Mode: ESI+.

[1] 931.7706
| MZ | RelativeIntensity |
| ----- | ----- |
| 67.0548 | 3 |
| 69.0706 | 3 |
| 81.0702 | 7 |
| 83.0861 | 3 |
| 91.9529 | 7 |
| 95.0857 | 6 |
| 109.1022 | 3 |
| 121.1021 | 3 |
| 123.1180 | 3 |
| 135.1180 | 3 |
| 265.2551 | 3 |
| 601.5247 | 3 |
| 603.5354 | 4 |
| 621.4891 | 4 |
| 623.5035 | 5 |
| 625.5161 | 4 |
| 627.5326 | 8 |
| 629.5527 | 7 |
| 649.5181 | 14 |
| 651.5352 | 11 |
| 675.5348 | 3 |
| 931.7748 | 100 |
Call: C59H104NaO6+; most likely C59H104O6 as [M+Na]+. No structure assigned. Class: Glycerolipids. RT = 1250 s CE 27.5.
Peak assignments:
67.0548 C5H7+
69.0706 C5H9+
81.0702 C6H9+
83.0861 C6H11+
95.0857 C7H11+
109.1022 C8H13+
121.1021 C9H13+
123.1180 C9H15+
135.1180 C10H15+
265.2551 C18H33O+
601.5247 C39H69O4+
675.5348 C43H72NaO4+
931.7748 C59H104NaO6+ (precursor)

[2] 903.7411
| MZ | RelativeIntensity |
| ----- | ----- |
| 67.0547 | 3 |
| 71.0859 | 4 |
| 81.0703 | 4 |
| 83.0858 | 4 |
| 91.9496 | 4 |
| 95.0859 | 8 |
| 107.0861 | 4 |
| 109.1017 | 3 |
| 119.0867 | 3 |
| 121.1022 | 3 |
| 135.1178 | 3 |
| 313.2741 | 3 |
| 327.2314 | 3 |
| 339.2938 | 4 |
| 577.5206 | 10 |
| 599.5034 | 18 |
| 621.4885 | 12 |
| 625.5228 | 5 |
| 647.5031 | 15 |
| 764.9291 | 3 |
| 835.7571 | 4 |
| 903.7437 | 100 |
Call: Ion formula probably C57H100NaO6+. RT = 1239 s CE 27.5.
Peak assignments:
67.0547 C5H7+
71.0859 C5H11+
81.0703 C6H9+
83.0858 C6H11+
95.0859 C7H11+
107.0861 C8H11+
109.1017 C8H13+
119.0867 C9H11+
121.1022 C9H13+
135.1178 C10H15+
313.2741 C19H37O3+
647.5031 C41H68NaO4+
903.7437 C57H100NaO6+ (precursor)

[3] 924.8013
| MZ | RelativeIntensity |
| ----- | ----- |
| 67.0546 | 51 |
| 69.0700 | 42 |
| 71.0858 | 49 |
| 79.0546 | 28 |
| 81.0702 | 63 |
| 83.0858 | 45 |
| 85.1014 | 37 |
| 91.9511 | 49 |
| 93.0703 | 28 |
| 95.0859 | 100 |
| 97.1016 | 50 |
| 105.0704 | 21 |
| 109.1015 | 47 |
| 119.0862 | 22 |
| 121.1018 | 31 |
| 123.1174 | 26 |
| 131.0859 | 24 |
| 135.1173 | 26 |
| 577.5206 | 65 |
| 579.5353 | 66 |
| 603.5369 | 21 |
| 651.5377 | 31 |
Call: Ion formula probably C59H106NO6+. RT = 1260 s CE 27.5.
Peak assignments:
67.0546 C5H7+
69.0700 C5H9+
71.0858 C5H11+
79.0546 C6H7+
81.0702 C6H9+
83.0858 C6H11+
85.1014 C6H13+
93.0703 C7H9+
95.0859 C7H11+
97.1016 C7H13+
105.0704 C8H9+
109.1015 C8H13+
119.0862 C9H11+
121.1018 C9H13+
123.1174 C9H15+
131.0859 C10H11+
135.1173 C10H15+
577.5206 C37H69O4+
579.5353 C37H71O4+
603.5369 C39H71O4+
651.5377 C43H71O4+

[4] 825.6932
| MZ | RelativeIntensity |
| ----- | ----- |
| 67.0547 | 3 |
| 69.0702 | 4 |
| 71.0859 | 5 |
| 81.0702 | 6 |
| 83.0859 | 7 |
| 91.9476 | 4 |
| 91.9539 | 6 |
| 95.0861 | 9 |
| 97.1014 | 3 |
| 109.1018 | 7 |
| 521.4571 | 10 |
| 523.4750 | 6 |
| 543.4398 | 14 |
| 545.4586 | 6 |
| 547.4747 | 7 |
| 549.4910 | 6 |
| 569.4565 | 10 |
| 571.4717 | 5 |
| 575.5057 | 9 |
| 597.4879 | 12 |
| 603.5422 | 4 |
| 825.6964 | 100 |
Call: C51H94NaO6+; most likely C51H94O6 as [M+Na]+. No structure assigned. Class: Glycerolipids. RT = 1217 s CE 27.5.
Peak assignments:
67.0547 C5H7+
69.0702 C5H9+
71.0859 C5H11+
81.0702 C6H9+
83.0859 C6H11+
95.0861 C7H11+
97.1014 C7H13+
109.1018 C8H13+
569.4565 C35H62NaO4+
597.4879 C37H66NaO4+
825.6964 C51H94NaO6+ (precursor)

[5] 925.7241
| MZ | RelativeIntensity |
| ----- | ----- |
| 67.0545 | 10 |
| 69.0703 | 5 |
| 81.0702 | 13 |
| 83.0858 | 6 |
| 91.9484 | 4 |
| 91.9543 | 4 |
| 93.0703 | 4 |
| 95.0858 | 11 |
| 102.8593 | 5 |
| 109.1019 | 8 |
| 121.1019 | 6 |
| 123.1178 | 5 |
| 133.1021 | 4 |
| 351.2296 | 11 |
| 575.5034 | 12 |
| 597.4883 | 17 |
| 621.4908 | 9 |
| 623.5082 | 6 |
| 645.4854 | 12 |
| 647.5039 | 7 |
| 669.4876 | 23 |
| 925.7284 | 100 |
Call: C59H98NaO6+; most likely C59H98O6 as [M+Na]+. No structure assigned. Class: Glycerolipids. RT = 1206 s CE 27.5.
Peak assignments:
67.0545 C5H7+
69.0703 C5H9+
81.0702 C6H9+
83.0858 C6H11+
93.0703 C7H9+
95.0858 C7H11+
109.1019 C8H13+
121.1019 C9H13+
123.1178 C9H15+
133.1021 C10H13+
351.2296 C22H32NaO2+
623.5082 C41H67O4+
669.4876 C43H66NaO4+
925.7284 C59H98NaO6+ (precursor)

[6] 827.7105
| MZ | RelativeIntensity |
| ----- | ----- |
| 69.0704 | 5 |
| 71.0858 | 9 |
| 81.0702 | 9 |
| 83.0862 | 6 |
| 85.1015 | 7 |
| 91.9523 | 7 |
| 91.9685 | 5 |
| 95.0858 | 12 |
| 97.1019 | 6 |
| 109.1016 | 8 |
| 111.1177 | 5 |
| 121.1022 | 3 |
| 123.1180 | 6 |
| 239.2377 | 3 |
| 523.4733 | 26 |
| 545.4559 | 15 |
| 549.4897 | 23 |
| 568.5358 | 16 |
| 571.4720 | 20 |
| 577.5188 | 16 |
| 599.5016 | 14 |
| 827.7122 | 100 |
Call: C51H96NaO6+; most likely C51H96O6 as [M+Na]+. No structure assigned. Class: Glycerolipids. RT = 1239 s CE 27.5.
Peak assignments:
69.0704 C5H9+
71.0858 C5H11+
81.0702 C6H9+
83.0862 C6H11+
85.1015 C6H13+
95.0858 C7H11+
97.1019 C7H13+
109.1016 C8H13+
111.1177 C8H15+
121.1022 C9H13+
123.1180 C9H15+
239.2377 C16H31O+
571.4720 C35H64NaO4+
599.5016 C37H68NaO4+
827.7122 C51H96NaO6+ (precursor)

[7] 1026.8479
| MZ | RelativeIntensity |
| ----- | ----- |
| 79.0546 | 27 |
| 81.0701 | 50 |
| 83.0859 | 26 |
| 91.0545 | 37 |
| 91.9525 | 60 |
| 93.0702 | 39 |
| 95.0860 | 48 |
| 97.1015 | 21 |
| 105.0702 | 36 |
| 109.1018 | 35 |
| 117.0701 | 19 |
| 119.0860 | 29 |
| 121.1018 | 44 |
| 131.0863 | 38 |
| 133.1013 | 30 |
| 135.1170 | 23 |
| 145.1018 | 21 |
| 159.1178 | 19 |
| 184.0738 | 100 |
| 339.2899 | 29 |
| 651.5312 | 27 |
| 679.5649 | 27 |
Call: The ion is best explained as C67H112NO6+. RT = 1239 s CE 27.5.
Peak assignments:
79.0546 C6H7+
81.0701 C6H9+
83.0859 C6H11+
91.0545 C7H7+
93.0702 C7H9+
95.0860 C7H11+
97.1015 C7H13+
105.0702 C8H9+
109.1018 C8H13+
117.0701 C9H9+
119.0860 C9H11+
121.1018 C9H13+
131.0863 C10H11+
133.1013 C10H13+
135.1170 C10H15+
145.1018 C11H13+
159.1178 C12H15+
184.0738 C9H12O4+•
339.2899 C21H39O3+
679.5649 C45H75O4+

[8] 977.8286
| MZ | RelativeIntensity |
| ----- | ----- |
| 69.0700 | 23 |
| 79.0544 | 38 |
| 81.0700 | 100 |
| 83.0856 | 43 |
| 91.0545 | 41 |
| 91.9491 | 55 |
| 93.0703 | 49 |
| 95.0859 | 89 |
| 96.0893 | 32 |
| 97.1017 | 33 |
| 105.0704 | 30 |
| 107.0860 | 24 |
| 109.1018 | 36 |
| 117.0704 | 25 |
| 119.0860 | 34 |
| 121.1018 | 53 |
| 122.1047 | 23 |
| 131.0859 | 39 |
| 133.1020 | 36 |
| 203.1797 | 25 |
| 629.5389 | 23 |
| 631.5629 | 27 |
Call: The ion is C62H109N2O6+. Another ion of the same compound would help confirm this. RT = 1229 s CE 27.5.
Peak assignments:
69.0700 C5H9+
79.0544 C6H7+
81.0700 C6H9+
83.0856 C6H11+
91.0545 C7H7+
93.0703 C7H9+
95.0859 C7H11+
97.1017 C7H13+
105.0704 C8H9+
107.0860 C8H11+
109.1018 C8H13+
117.0704 C9H9+
119.0860 C9H11+
121.1018 C9H13+
131.0859 C10H11+
133.1020 C10H13+
203.1797 C15H23+

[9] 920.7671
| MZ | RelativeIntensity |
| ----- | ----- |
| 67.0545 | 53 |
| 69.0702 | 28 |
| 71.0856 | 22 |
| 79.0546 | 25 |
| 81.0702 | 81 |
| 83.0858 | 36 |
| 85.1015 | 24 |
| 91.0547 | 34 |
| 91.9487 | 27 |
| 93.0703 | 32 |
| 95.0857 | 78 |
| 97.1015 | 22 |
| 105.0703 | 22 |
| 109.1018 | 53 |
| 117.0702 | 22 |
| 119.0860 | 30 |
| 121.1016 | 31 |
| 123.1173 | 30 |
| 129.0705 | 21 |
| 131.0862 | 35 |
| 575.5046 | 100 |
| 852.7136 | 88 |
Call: The ion is C59H102NO6+. Class: Glycerolipids. RT = 1218 s CE 27.5.
Peak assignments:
67.0545 C5H7+
69.0702 C5H9+
71.0856 C5H11+
79.0546 C6H7+
81.0702 C6H9+
83.0858 C6H11+
85.1015 C6H13+
91.0547 C7H7+
93.0703 C7H9+
95.0857 C7H11+
97.1015 C7H13+
105.0703 C8H9+
109.1018 C8H13+
117.0702 C9H9+
119.0860 C9H11+
121.1016 C9H13+
123.1173 C9H15+
129.0705 C10H9+
131.0862 C10H11+
575.5046 C37H67O4+
852.7136 C54H94NO6+ (C5H8 lost)

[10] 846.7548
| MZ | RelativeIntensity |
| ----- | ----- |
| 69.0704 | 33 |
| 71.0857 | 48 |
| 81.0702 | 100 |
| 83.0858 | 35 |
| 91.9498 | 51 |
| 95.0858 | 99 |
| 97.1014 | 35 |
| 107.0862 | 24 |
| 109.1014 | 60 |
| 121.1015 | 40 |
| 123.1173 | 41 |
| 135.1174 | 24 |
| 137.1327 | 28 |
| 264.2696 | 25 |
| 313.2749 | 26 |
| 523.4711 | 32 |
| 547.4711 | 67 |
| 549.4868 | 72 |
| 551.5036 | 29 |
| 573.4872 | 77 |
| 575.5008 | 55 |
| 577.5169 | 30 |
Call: The ion is C53H100NO6+. Class: Glycerolipids. RT = 1243 s CE 27.5.
Peak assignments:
69.0704 C5H9+
71.0857 C5H11+
81.0702 C6H9+
83.0858 C6H11+
95.0858 C7H11+
97.1014 C7H13+
107.0862 C8H11+
109.1014 C8H13+
121.1015 C9H13+
123.1173 C9H15+
135.1174 C10H15+
137.1327 C10H17+
264.2696 C18H34N+
313.2749 C19H37O3+
523.4711 C33H63O4+
547.4711 C35H63O4+
549.4868 C35H65O4+
551.5036 C35H67O4+
573.4872 C37H65O4+
575.5008 C37H67O4+
577.5169 C37H69O4+

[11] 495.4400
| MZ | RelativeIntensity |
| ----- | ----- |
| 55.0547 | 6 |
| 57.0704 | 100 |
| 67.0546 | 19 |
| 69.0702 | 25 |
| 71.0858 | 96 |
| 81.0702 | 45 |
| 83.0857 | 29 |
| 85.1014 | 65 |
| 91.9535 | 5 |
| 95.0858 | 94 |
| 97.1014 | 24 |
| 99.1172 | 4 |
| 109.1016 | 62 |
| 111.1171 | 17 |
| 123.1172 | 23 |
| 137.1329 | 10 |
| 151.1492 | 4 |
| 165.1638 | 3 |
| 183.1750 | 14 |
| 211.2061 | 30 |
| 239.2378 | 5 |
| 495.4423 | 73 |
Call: The ion is C31H59O4+. Class: Glycerolipids. RT = 1209 s CE 27.5.
Peak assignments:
55.0547 C4H7+
57.0704 C4H9+
67.0546 C5H7+
69.0702 C5H9+
71.0858 C5H11+
81.0702 C6H9+
83.0857 C6H11+
85.1014 C6H13+
95.0858 C7H11+
97.1014 C7H13+
99.1172 C7H15+
109.1016 C8H13+
111.1171 C8H15+
123.1172 C9H15+
137.1329 C10H17+
183.1750 C12H23O+
211.2061 C14H27O+
239.2378 C16H31O+
495.4423 C31H59O4+ (precursor)

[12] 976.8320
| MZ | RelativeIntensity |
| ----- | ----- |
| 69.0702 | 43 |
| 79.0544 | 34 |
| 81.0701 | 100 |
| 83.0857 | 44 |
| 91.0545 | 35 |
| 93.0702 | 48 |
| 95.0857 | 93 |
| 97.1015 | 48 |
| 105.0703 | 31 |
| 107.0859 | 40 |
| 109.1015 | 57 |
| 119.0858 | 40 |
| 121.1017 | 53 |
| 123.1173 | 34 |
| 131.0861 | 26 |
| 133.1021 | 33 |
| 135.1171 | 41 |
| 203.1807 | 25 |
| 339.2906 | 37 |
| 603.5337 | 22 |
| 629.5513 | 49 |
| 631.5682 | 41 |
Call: C63H110NO6+; most likely C63H106O6 as [M+NH4]+. No structure assigned. Class: Glycerolipids. RT = 1252 s CE 27.5.
Peak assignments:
69.0702 C5H9+
79.0544 C6H7+
81.0701 C6H9+
83.0857 C6H11+
91.0545 C7H7+
93.0702 C7H9+
95.0857 C7H11+
97.1015 C7H13+
105.0703 C8H9+
107.0859 C8H11+
109.1015 C8H13+
119.0858 C9H11+
121.1017 C9H13+
123.1173 C9H15+
131.0861 C10H11+
133.1021 C10H13+
135.1171 C10H15+
203.1807 C15H23+
339.2906 C21H39O3+
603.5337 C39H71O4+
629.5513 C41H73O4+
631.5682 C41H75O4+

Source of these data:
Acquired on: Thermo Q Exactive Orbitrap
Study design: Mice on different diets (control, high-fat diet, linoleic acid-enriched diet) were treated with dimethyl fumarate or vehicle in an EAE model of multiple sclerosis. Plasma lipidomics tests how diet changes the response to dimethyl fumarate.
Run details: run type: pooled QC; material: Blood (plasma); chromatography: Reversed phase; Thermo Acclaim C30 (150 x 2.1mm,3um)
Study: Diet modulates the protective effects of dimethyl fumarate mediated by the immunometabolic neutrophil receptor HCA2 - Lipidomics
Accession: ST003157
